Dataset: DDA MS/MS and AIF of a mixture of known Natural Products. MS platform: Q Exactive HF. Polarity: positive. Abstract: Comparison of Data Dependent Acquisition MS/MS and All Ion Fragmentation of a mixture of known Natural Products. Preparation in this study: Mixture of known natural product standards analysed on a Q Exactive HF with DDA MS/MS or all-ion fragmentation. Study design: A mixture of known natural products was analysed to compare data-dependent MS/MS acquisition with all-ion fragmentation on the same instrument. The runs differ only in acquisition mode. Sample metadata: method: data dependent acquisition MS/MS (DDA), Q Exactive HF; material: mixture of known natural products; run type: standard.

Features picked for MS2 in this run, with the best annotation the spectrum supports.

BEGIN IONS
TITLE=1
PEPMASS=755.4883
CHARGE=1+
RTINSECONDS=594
387.253 100 C24H35O4+
369.242 36 C24H33O3+
351.232 12 C24H31O2+
255.211 10 C19H27+
161.133 5 C12H17+
107.086 5 C8H11+
147.117 5 C11H15+
81.071 3
95.086 3
135.117 3
121.102 3
149.133 3
145.101 3
159.117 3
133.101 3
109.101 3
333.221 2
END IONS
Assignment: The ion is C48H67O7+. This ion alone may not settle the call.

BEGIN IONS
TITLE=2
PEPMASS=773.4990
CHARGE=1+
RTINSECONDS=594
387.253 100 C24H35O4+
369.242 13 C24H33O3+
351.231 12
255.211 10 C19H27+
161.132 5 C12H17+
394.753 4
147.117 4 C11H15+
107.086 4 C8H11+
390.993 4
385.250 4
388.944 4
389.259 4
379.955 4
135.117 4
376.398 3
159.117 3
121.101 3
381.940 3
392.675 3
145.101 3
392.999 3
81.070 3
385.390 3
400.710 2
389.130 2
95.086 2
333.223 2
395.087 2
149.133 2
109.101 2
133.101 2
173.133 2
391.318 2
105.070 2
374.461 2
END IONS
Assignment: The ion is C48H69O8+. Class: Steroids and steroid derivatives.

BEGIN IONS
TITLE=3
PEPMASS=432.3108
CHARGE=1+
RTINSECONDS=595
387.253 100 C24H35O4+
218.101 19
255.211 14 C19H27+
351.230 9
369.243 8 C24H33O3+
147.117 6 C11H15+
81.070 6 C6H9+
161.133 6 C12H17+
241.124 5
107.086 5 C8H11+
80.924 4
127.860 4
116.033 4
END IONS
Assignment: The ion is C26H42NO4+.

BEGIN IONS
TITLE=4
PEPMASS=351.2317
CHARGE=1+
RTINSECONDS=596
351.232 100 precursor
81.070 24 C6H9+
135.117 24 C10H15+
95.086 21 C7H11+
161.133 21 C12H17+
336.039 20
107.086 20 C8H11+
105.070 19 C8H9+
147.117 19 C11H15+
93.070 19 C7H9+
133.101 17 C10H13+
145.101 16 C11H13+
159.117 16 C12H15+
321.016 16
109.102 16 C8H13+
119.086 15 C9H11+
121.101 14 C9H13+
131.086 13 C10H11+
333.221 12 C24H29O+
91.055 11 C7H7+
305.225 11
171.117 11 C13H15+
157.101 10 C12H13+
67.055 10 C5H7+
79.055 10 C6H7+
173.133 9 C13H17+
269.154 9 C18H21O2+
185.133 9 C14H17+
143.086 9 C11H11+
83.086 8 C6H11+
197.133 8 C15H17+
149.133 8 C11H17+
223.148 8 C17H19+
169.101 8 C13H13+
195.117 8 C15H15+
209.132 8 C16H17+
END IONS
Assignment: The ion is C24H31O2+.

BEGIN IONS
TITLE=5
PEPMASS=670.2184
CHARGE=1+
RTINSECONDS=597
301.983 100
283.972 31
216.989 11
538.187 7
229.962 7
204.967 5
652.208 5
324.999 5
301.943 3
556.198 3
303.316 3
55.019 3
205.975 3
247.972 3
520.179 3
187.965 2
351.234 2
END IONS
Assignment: Unknown.
